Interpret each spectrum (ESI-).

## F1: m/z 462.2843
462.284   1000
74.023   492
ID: Likely formula C26H41NO6 ([M-H]-, ion C26H40NO6-). Class: Steroids and steroid derivatives. tR 5.7 min. Collision energy 30.

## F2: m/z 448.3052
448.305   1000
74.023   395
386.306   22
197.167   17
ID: Ion formula C26H42NO5-; adduct and structure open. Class: Steroids and steroid derivatives. tR 5.7 min. Collision energy 30.

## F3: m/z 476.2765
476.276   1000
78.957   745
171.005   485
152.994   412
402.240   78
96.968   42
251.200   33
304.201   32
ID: Fragment formulas: 171.005 C3H8O6P-, 152.994 C3H6O5P-, 78.957 O3P-. Ion formula C23H43NO7P-; adduct and structure open. Class: Glycerophospholipids. tR 5.7 min. Collision energy 30.

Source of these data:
Organism or sample type: Homo sapiens
Acquired on: Thermo Q Exactive Plus Orbitrap
Sample: method: HILIC, negative mode; material: jejunum lumen supernatant; time: time point 10; factor: Time point 10
Dataset: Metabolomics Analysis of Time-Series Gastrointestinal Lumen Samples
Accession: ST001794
